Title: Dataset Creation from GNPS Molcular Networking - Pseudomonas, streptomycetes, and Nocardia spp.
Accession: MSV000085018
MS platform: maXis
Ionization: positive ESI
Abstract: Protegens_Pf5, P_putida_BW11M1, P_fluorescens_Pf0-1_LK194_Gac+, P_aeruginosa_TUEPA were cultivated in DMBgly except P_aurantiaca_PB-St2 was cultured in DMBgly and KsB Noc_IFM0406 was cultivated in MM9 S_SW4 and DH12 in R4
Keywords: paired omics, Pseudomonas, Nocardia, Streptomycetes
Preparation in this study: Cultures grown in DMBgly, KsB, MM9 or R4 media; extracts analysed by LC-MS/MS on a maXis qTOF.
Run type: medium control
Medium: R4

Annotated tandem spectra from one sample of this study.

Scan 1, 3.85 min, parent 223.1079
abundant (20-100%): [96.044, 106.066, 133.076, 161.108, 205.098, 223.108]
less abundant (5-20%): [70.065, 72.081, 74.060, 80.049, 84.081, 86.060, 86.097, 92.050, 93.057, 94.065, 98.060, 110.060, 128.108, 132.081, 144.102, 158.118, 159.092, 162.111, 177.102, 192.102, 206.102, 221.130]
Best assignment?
Ion C11H15N2O3+, likely [M+H]+ of C11H14N2O3; structure open.
Assigned peaks: m/z 223.108 precursor | m/z 205.098 C11H13N2O2+ (H2O lost) | m/z 177.102 C10H13N2O+ (CH2O2 lost) | m/z 161.108 C10H13N2+ (CH2O3 lost) | m/z 159.092 C10H11N2+ (CH2O2 + H2O lost) | m/z 133.076 C8H9N2+ (C3H6O3 lost) | m/z 132.081 C9H10N+ (C2H5NO3 lost) | m/z 110.060 C6H8NO+ (C5H7NO2 lost) | m/z 106.066 C7H8N+ (C4H7NO3 lost) | m/z 98.060 C5H8NO+ (C6H7NO2 lost) | m/z 96.044 C5H6NO+ (C6H9NO2 lost) | m/z 94.065 C6H8N+ (C5H7NO3 lost) | m/z 93.057 C6H7N+• | m/z 92.050 C6H6N+ (C5H9NO3 lost) | m/z 86.097 C5H12N+ (C6H3NO3 lost) | m/z 86.060 C4H8NO+ (C7H7NO2 lost) | m/z 84.081 C5H10N+ (C6H5NO3 lost) | m/z 80.049 C5H6N+ (C6H9NO3 lost) | m/z 74.060 C3H8NO+ (C8H7NO2 lost) | m/z 72.081 C4H10N+ (C7H5NO3 lost) | m/z 70.065 C4H8N+ (C7H7NO3 lost)

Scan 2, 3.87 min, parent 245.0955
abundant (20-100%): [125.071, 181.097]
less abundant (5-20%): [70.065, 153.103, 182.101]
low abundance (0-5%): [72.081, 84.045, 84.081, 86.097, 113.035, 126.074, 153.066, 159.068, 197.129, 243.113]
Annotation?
Ion C10H17N2O3S+, likely [M+H]+ of C10H16N2O3S; structure open. Class: Carboxylic acids and derivatives.
Assigned peaks: m/z 181.097 C9H13N2O2+ (CH4OS lost) | m/z 153.103 C8H13N2O+ (C2H4O2S lost) | m/z 125.071 C6H9N2O+ (C4H8O2S lost) | m/z 70.065 C4H8N+ (C6H9NO3S lost)
Possible structures for C10H16N2O3S [M+H]+ (probability): Cyclo(L-Pro-OMet), C[S+]([O-])CCC1NC(=O)C2CCCN2C1=O (45%) | none of these (55%)

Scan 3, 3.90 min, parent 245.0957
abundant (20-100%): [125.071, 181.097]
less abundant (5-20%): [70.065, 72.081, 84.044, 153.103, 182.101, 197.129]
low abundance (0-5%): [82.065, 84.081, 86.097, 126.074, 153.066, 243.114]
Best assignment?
Ion C10H17N2O3S+, likely [M+H]+ of C10H16N2O3S; structure open.
Assigned peaks: m/z 197.129 C10H17N2O2+ (OS lost) | m/z 181.097 C9H13N2O2+ (CH4OS lost) | m/z 153.103 C8H13N2O+ (C2H4O2S lost) | m/z 153.066 C7H9N2O2+ (C3H8OS lost) | m/z 125.071 C6H9N2O+ (C4H8O2S lost) | m/z 86.097 C5H12N+ (C5H5NO3S lost) | m/z 84.044 C4H6NO+ (C6H11NO2S lost) | m/z 72.081 C4H10N+ (C6H7NO3S lost) | m/z 70.065 C4H8N+ (C6H9NO3S lost)
Possible structures for C10H16N2O3S [M+H]+ (probability): Cyclo(L-Pro-OMet), C[S+]([O-])CCC1NC(=O)C2CCCN2C1=O (49%) | none of these (51%)

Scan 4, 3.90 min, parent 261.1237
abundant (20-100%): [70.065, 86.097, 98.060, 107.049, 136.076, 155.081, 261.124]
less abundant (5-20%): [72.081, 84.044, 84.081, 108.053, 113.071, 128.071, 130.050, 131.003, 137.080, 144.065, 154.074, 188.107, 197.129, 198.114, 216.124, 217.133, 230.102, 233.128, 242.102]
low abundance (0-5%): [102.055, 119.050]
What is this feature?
C14H16N2O3, [M+H]+: cyclo(tyrosyl-prolyl) or an isomer (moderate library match). O=C1C(Cc2ccc(O)cc2)N=C(O)C2CCCN12. Compound class: Carboxylic acids and derivatives.
Assigned peaks: m/z 261.124 precursor | m/z 233.128 C13H17N2O2+ (CO lost) | m/z 188.107 C12H14NO+ (C2H3NO2 lost) | m/z 155.081 C7H11N2O2+ (C7H6O lost) | m/z 154.074 C7H10N2O2+• | m/z 136.076 C8H10NO+ (C6H7NO2 lost) | m/z 119.050 C8H7O+ (C6H10N2O2 lost) | m/z 113.071 C5H9N2O+ (C9H8O2 lost) | m/z 107.049 C7H7O+ (C7H10N2O2 lost) | m/z 98.060 C5H8NO+ (C9H9NO2 lost) | m/z 70.065 C4H8N+ (C10H9NO3 lost)

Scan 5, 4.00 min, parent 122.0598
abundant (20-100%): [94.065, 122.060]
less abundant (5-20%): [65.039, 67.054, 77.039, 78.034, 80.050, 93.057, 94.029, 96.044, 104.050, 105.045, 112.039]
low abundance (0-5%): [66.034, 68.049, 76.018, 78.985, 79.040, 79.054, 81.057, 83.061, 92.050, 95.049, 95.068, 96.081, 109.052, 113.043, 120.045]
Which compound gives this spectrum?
The ion is C7H8NO+.
Assigned peaks: m/z 122.060 precursor | m/z 109.052 C6H7NO+• | m/z 104.050 C7H6N+ (H2O lost) | m/z 96.044 C5H6NO+ (C2H2 lost) | m/z 95.049 C6H7O+ (HCN lost) | m/z 94.065 C6H8N+ (CO lost) | m/z 94.029 C5H4NO+ (C2H4 lost) | m/z 93.057 C6H7N+• | m/z 92.050 C6H6N+ (CH2O lost) | m/z 80.050 C5H6N+ (C2H2O lost) | m/z 79.054 C6H7+ (HNCO lost) | m/z 78.034 C5H4N+ (C2H4O lost) | m/z 77.039 C6H5+ (CH3NO lost) | m/z 68.049 C4H6N+ (C3H2O lost) | m/z 67.054 C5H7+ (C2HNO lost) | m/z 66.034 C4H4N+ (C3H4O lost) | m/z 65.039 C5H5+ (C2H3NO lost)

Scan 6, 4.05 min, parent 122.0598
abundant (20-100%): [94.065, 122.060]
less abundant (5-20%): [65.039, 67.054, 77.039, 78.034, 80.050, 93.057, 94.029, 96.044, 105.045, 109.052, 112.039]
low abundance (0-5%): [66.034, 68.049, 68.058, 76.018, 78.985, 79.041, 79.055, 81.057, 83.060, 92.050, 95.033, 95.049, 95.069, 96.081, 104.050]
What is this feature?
The ion is C7H8NO+.
Assigned peaks: m/z 122.060 precursor | m/z 109.052 C6H7NO+• | m/z 104.050 C7H6N+ (H2O lost) | m/z 96.044 C5H6NO+ (C2H2 lost) | m/z 95.049 C6H7O+ (HCN lost) | m/z 94.065 C6H8N+ (CO lost) | m/z 94.029 C5H4NO+ (C2H4 lost) | m/z 93.057 C6H7N+• | m/z 92.050 C6H6N+ (CH2O lost) | m/z 80.050 C5H6N+ (C2H2O lost) | m/z 78.034 C5H4N+ (C2H4O lost) | m/z 77.039 C6H5+ (CH3NO lost) | m/z 68.049 C4H6N+ (C3H2O lost) | m/z 67.054 C5H7+ (C2HNO lost) | m/z 65.039 C5H5+ (C2H3NO lost)

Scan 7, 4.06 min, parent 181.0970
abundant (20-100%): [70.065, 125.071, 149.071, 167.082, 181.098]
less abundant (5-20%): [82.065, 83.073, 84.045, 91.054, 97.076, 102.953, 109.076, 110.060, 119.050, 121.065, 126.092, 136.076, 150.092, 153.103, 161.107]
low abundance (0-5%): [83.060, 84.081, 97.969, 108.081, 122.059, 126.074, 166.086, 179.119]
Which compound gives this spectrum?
The ion is C9H13N2O2+.
Assigned peaks: m/z 181.098 precursor | m/z 167.082 C8H11N2O2+ (CH2 lost) | m/z 153.103 C8H13N2O+ (CO lost) | m/z 149.071 C8H9N2O+ (CH4O lost) | m/z 136.076 C8H10NO+ (CH3NO lost) | m/z 126.092 C7H12NO+ (C2HNO lost) | m/z 125.071 C6H9N2O+ (C3H4O lost) | m/z 121.065 C8H9O+ (CH4N2O lost) | m/z 119.050 C8H7O+ (CH6N2O lost) | m/z 110.060 C6H8NO+ (C3H5NO lost) | m/z 109.076 C6H9N2+ (C3H4O2 lost) | m/z 108.081 C7H10N+ (C2H3NO2 lost) | m/z 97.076 C5H9N2+ (C4H4O2 lost) | m/z 91.054 C7H7+ (C2H6N2O2 lost) | m/z 84.081 C5H10N+ (C4H3NO2 lost) | m/z 84.045 C4H6NO+ (C5H7NO lost) | m/z 83.060 C4H7N2+ (C5H6O2 lost) | m/z 82.065 C5H8N+ (C4H5NO2 lost) | m/z 70.065 C4H8N+ (C5H5NO2 lost)

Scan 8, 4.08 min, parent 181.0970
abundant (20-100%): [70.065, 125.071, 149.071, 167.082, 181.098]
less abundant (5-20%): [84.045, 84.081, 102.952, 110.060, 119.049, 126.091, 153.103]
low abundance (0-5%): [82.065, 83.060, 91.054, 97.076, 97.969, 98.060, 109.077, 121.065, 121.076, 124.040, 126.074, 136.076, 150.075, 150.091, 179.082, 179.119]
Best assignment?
The ion is C9H13N2O2+.
Assigned peaks: m/z 181.098 precursor | m/z 167.082 C8H11N2O2+ (CH2 lost) | m/z 153.103 C8H13N2O+ (CO lost) | m/z 149.071 C8H9N2O+ (CH4O lost) | m/z 136.076 C8H10NO+ (CH3NO lost) | m/z 126.091 C7H12NO+ (C2HNO lost) | m/z 125.071 C6H9N2O+ (C3H4O lost) | m/z 124.040 C6H6NO2+ (C3H7N lost) | m/z 121.076 C7H9N2+ (C2H4O2 lost) | m/z 121.065 C8H9O+ (CH4N2O lost) | m/z 119.049 C8H7O+ (CH6N2O lost) | m/z 110.060 C6H8NO+ (C3H5NO lost) | m/z 109.077 C6H9N2+ (C3H4O2 lost) | m/z 98.060 C5H8NO+ (C4H5NO lost) | m/z 97.076 C5H9N2+ (C4H4O2 lost) | m/z 91.054 C7H7+ (C2H6N2O2 lost) | m/z 84.081 C5H10N+ (C4H3NO2 lost) | m/z 84.045 C4H6NO+ (C5H7NO lost) | m/z 83.060 C4H7N2+ (C5H6O2 lost) | m/z 82.065 C5H8N+ (C4H5NO2 lost) | m/z 70.065 C4H8N+ (C5H5NO2 lost)

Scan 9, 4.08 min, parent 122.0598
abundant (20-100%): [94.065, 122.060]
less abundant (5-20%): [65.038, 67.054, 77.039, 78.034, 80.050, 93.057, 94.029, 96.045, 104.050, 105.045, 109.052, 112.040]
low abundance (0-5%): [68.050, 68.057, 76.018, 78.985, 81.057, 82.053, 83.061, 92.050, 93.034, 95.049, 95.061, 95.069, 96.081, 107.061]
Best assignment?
The ion is C7H8NO+.
Assigned peaks: m/z 122.060 precursor | m/z 109.052 C6H7NO+• | m/z 104.050 C7H6N+ (H2O lost) | m/z 96.045 C5H6NO+ (C2H2 lost) | m/z 95.049 C6H7O+ (HCN lost) | m/z 94.065 C6H8N+ (CO lost) | m/z 94.029 C5H4NO+ (C2H4 lost) | m/z 93.057 C6H7N+• | m/z 93.034 C6H5O+ (CH3N lost) | m/z 92.050 C6H6N+ (CH2O lost) | m/z 80.050 C5H6N+ (C2H2O lost) | m/z 78.034 C5H4N+ (C2H4O lost) | m/z 77.039 C6H5+ (CH3NO lost) | m/z 68.050 C4H6N+ (C3H2O lost) | m/z 67.054 C5H7+ (C2HNO lost) | m/z 65.038 C5H5+ (C2H3NO lost)

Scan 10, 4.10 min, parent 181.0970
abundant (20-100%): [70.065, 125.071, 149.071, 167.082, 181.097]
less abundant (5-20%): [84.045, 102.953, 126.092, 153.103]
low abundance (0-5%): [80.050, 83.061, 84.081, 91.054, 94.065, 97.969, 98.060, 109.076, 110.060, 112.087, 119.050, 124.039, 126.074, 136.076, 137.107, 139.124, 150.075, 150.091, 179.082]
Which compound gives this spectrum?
The ion is C9H13N2O2+.
Assigned peaks: m/z 181.097 precursor | m/z 167.082 C8H11N2O2+ (CH2 lost) | m/z 153.103 C8H13N2O+ (CO lost) | m/z 149.071 C8H9N2O+ (CH4O lost) | m/z 137.107 C8H13N2+ (CO2 lost) | m/z 136.076 C8H10NO+ (CH3NO lost) | m/z 126.092 C7H12NO+ (C2HNO lost) | m/z 125.071 C6H9N2O+ (C3H4O lost) | m/z 124.039 C6H6NO2+ (C3H7N lost) | m/z 119.050 C8H7O+ (CH6N2O lost) | m/z 110.060 C6H8NO+ (C3H5NO lost) | m/z 109.076 C6H9N2+ (C3H4O2 lost) | m/z 98.060 C5H8NO+ (C4H5NO lost) | m/z 94.065 C6H8N+ (C3H5NO2 lost) | m/z 91.054 C7H7+ (C2H6N2O2 lost) | m/z 84.081 C5H10N+ (C4H3NO2 lost) | m/z 84.045 C4H6NO+ (C5H7NO lost) | m/z 83.061 C4H7N2+ (C5H6O2 lost) | m/z 80.050 C5H6N+ (C4H7NO2 lost) | m/z 70.065 C4H8N+ (C5H5NO2 lost)

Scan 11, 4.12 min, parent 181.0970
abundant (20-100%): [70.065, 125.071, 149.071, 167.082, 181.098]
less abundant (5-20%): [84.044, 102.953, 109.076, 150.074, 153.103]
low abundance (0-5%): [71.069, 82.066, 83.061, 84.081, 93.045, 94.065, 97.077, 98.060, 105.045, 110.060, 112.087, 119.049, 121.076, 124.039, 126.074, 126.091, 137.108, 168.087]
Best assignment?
The ion is C9H13N2O2+.
Assigned peaks: m/z 181.098 precursor | m/z 167.082 C8H11N2O2+ (CH2 lost) | m/z 153.103 C8H13N2O+ (CO lost) | m/z 149.071 C8H9N2O+ (CH4O lost) | m/z 137.108 C8H13N2+ (CO2 lost) | m/z 126.091 C7H12NO+ (C2HNO lost) | m/z 125.071 C6H9N2O+ (C3H4O lost) | m/z 124.039 C6H6NO2+ (C3H7N lost) | m/z 121.076 C7H9N2+ (C2H4O2 lost) | m/z 110.060 C6H8NO+ (C3H5NO lost) | m/z 109.076 C6H9N2+ (C3H4O2 lost) | m/z 105.045 C6H5N2+ (C3H8O2 lost) | m/z 98.060 C5H8NO+ (C4H5NO lost) | m/z 97.077 C5H9N2+ (C4H4O2 lost) | m/z 94.065 C6H8N+ (C3H5NO2 lost) | m/z 93.045 C5H5N2+ (C4H8O2 lost) | m/z 84.081 C5H10N+ (C4H3NO2 lost) | m/z 84.044 C4H6NO+ (C5H7NO lost) | m/z 82.066 C5H8N+ (C4H5NO2 lost) | m/z 70.065 C4H8N+ (C5H5NO2 lost)

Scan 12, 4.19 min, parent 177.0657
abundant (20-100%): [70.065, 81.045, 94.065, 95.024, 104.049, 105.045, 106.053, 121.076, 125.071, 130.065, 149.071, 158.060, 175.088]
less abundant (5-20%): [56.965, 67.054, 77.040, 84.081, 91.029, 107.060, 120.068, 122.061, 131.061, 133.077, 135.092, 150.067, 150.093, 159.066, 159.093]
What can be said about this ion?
Tentative composition C9H9N2O2+.
Assigned peaks: m/z 149.071 C8H9N2O+ (CO lost) | m/z 133.077 C8H9N2+ (CO2 lost) | m/z 131.061 C8H7N2+ (CH2O2 lost) | m/z 122.061 C7H8NO+ (C2HNO lost) | m/z 121.076 C7H9N2+ (C2O2 lost) | m/z 120.068 C7H8N2+• | m/z 107.060 C6H7N2+ (C3H2O2 lost) | m/z 106.053 C6H6N2+• | m/z 105.045 C6H5N2+ (C3H4O2 lost) | m/z 104.049 C7H6N+ (C2H3NO2 lost) | m/z 95.024 C4H3N2O+ (C5H6O lost) | m/z 94.065 C6H8N+ (C3HNO2 lost) | m/z 91.029 C5H3N2+ (C4H6O2 lost) | m/z 81.045 C4H5N2+ (C5H4O2 lost) | m/z 77.040 C6H5+ (C3H4N2O2 lost) | m/z 67.054 C5H7+ (C4H2N2O2 lost)

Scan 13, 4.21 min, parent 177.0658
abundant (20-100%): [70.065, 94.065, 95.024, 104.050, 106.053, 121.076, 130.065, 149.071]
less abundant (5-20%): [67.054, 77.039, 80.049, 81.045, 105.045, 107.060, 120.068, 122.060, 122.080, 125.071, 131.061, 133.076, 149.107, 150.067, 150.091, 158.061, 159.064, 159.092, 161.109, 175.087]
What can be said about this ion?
Tentative composition C9H9N2O2+.
Assigned peaks: m/z 149.071 C8H9N2O+ (CO lost) | m/z 133.076 C8H9N2+ (CO2 lost) | m/z 131.061 C8H7N2+ (CH2O2 lost) | m/z 122.060 C7H8NO+ (C2HNO lost) | m/z 121.076 C7H9N2+ (C2O2 lost) | m/z 106.053 C6H6N2+• | m/z 105.045 C6H5N2+ (C3H4O2 lost) | m/z 104.050 C7H6N+ (C2H3NO2 lost) | m/z 95.024 C4H3N2O+ (C5H6O lost) | m/z 94.065 C6H8N+ (C3HNO2 lost) | m/z 81.045 C4H5N2+ (C5H4O2 lost) | m/z 80.049 C5H6N+ (C4H3NO2 lost) | m/z 77.039 C6H5+ (C3H4N2O2 lost) | m/z 67.054 C5H7+ (C4H2N2O2 lost)

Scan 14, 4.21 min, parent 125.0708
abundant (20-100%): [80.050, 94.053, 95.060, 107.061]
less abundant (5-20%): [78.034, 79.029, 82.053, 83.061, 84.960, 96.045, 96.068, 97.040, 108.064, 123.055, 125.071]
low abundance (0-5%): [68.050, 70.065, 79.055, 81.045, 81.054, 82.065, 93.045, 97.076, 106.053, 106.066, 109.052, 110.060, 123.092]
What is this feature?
The ion is C6H9N2O+.
Assigned peaks: m/z 125.071 precursor | m/z 107.061 C6H7N2+ (H2O lost) | m/z 97.040 C4H5N2O+ (C2H4 lost) | m/z 96.045 C5H6NO+ (CH3N lost) | m/z 95.060 C5H7N2+ (CH2O lost) | m/z 94.053 C5H6N2+• | m/z 83.061 C4H7N2+ (C2H2O lost) | m/z 80.050 C5H6N+ (CH3NO lost) | m/z 79.029 C4H3N2+ (C2H6O lost) | m/z 78.034 C5H4N+ (CH5NO lost)

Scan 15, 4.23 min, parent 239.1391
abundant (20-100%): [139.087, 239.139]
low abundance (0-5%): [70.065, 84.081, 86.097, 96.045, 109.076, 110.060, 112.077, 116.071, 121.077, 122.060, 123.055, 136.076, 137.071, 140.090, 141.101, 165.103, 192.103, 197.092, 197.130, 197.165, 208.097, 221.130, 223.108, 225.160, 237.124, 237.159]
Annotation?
Tentative composition C12H19N2O3+.
Assigned peaks: m/z 239.139 precursor | m/z 197.130 C10H17N2O2+ (C2H2O lost) | m/z 139.087 C7H11N2O+ (C5H8O2 lost) | m/z 137.071 C7H9N2O+ (C5H10O2 lost) | m/z 123.055 C6H7N2O+ (C6H12O2 lost) | m/z 121.077 C7H9N2+ (C5H10O3 lost) | m/z 109.076 C6H9N2+ (C6H10O3 lost) | m/z 96.045 C5H6NO+ (C7H13NO2 lost) | m/z 86.097 C5H12N+ (C7H7NO3 lost) | m/z 84.081 C5H10N+ (C7H9NO3 lost) | m/z 70.065 C4H8N+ (C8H11NO3 lost)

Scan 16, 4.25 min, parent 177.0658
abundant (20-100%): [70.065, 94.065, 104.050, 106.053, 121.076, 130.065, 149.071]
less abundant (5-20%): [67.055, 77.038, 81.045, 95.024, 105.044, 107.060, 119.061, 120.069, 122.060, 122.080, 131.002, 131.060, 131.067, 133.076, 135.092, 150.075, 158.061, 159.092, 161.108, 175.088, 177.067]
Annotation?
Tentative composition C9H9N2O2+.
Assigned peaks: m/z 177.067 precursor | m/z 149.071 C8H9N2O+ (CO lost) | m/z 133.076 C8H9N2+ (CO2 lost) | m/z 122.060 C7H8NO+ (C2HNO lost) | m/z 121.076 C7H9N2+ (C2O2 lost) | m/z 120.069 C7H8N2+• | m/z 119.061 C7H7N2+ (C2H2O2 lost) | m/z 107.060 C6H7N2+ (C3H2O2 lost) | m/z 106.053 C6H6N2+• | m/z 105.044 C6H5N2+ (C3H4O2 lost) | m/z 104.050 C7H6N+ (C2H3NO2 lost) | m/z 95.024 C4H3N2O+ (C5H6O lost) | m/z 94.065 C6H8N+ (C3HNO2 lost) | m/z 81.045 C4H5N2+ (C5H4O2 lost) | m/z 77.038 C6H5+ (C3H4N2O2 lost) | m/z 67.055 C5H7+ (C4H2N2O2 lost)

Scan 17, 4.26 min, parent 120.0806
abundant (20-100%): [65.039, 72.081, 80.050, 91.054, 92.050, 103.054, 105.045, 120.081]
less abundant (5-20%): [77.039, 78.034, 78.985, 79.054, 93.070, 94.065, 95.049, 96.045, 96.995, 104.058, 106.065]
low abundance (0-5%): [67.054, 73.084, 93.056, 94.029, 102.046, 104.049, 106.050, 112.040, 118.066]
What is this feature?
The ion is C8H10N+. May be an in-source fragment.
Assigned peaks: m/z 120.081 precursor | m/z 106.065 C7H8N+ (CH2 lost) | m/z 103.054 C8H7+ (NH3 lost) | m/z 94.065 C6H8N+ (C2H2 lost) | m/z 93.070 C7H9+ (HCN lost) | m/z 92.050 C6H6N+ (C2H4 lost) | m/z 91.054 C7H7+ (CH3N lost) | m/z 80.050 C5H6N+ (C3H4 lost) | m/z 79.054 C6H7+ (C2H3N lost) | m/z 78.034 C5H4N+ (C3H6 lost) | m/z 77.039 C6H5+ (C2H5N lost) | m/z 67.054 C5H7+ (C3H3N lost) | m/z 65.039 C5H5+ (C3H5N lost)

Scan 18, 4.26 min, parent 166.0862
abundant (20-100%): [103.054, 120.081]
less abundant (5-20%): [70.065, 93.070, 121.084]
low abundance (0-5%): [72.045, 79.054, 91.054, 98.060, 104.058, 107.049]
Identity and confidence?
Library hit: Phenylalanine; C9H11NO2; [M+H]+; NC(Cc1ccccc1)C(=O)O. (Carboxylic acids and derivatives).
Assigned peaks: m/z 120.081 C8H10N+ phenylalanine immonium | m/z 107.049 C7H7O+ (C2H5NO lost) | m/z 103.054 C8H7+ (CH5NO2 lost) | m/z 93.070 C7H9+ from *Cc1ccccc1 | m/z 91.054 C7H7+ benzyl/tropylium | m/z 79.054 C6H7+ from *c1ccccc1

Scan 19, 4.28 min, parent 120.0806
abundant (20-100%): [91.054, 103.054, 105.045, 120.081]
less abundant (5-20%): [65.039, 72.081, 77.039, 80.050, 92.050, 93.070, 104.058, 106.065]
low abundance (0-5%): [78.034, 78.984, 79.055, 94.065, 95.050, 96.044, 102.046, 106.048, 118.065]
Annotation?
The ion is C8H10N+. May be an in-source fragment.
Assigned peaks: m/z 120.081 precursor | m/z 106.065 C7H8N+ (CH2 lost) | m/z 103.054 C8H7+ (NH3 lost) | m/z 93.070 C7H9+ (HCN lost) | m/z 92.050 C6H6N+ (C2H4 lost) | m/z 91.054 C7H7+ (CH3N lost) | m/z 80.050 C5H6N+ (C3H4 lost) | m/z 77.039 C6H5+ (C2H5N lost) | m/z 65.039 C5H5+ (C3H5N lost)

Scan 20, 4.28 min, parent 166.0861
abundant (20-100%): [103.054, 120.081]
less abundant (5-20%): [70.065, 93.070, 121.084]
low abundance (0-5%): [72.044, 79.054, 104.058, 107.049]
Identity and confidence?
Putatively Phenylalanine (C9H11NO2, [M+H]+): NC(Cc1ccccc1)C(=O)O. Compound class: Carboxylic acids and derivatives.
Assigned peaks: m/z 120.081 C8H10N+ phenylalanine immonium | m/z 107.049 C7H7O+ (C2H5NO lost) | m/z 103.054 C8H7+ (CH5NO2 lost) | m/z 93.070 C7H9+ from *Cc1ccccc1 | m/z 79.054 C6H7+ from *c1ccccc1

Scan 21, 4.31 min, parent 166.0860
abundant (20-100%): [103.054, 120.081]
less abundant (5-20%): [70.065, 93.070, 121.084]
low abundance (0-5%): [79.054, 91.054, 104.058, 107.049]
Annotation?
Putatively Phenylalanine (C9H11NO2, [M+H]+): C(N)(Cc1ccccc1)C(=O)O. (Organic acids and derivatives / Carboxylic acids and derivatives).
Assigned peaks: m/z 120.081 C8H10N+ phenylalanine immonium | m/z 107.049 C7H7O+ (C2H5NO lost) | m/z 103.054 C8H7+ (CH5NO2 lost) | m/z 93.070 C7H9+ from *Cc1ccccc1 | m/z 91.054 C7H7+ benzyl/tropylium | m/z 79.054 C6H7+ from *c1ccccc1

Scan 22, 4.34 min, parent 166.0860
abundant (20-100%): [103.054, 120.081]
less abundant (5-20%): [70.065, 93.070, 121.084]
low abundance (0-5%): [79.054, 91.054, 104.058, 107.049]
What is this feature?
Phenylalanine, C9H11NO2, [M+H]+, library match (level 2). SMILES NC(Cc1ccccc1)C(=O)O. (Carboxylic acids and derivatives).
Assigned peaks: m/z 120.081 C8H10N+ phenylalanine immonium | m/z 107.049 C7H7O+ (C2H5NO lost) | m/z 103.054 C8H7+ (CH5NO2 lost) | m/z 93.070 C7H9+ from *Cc1ccccc1 | m/z 91.054 C7H7+ benzyl/tropylium | m/z 79.054 C6H7+ from *c1ccccc1
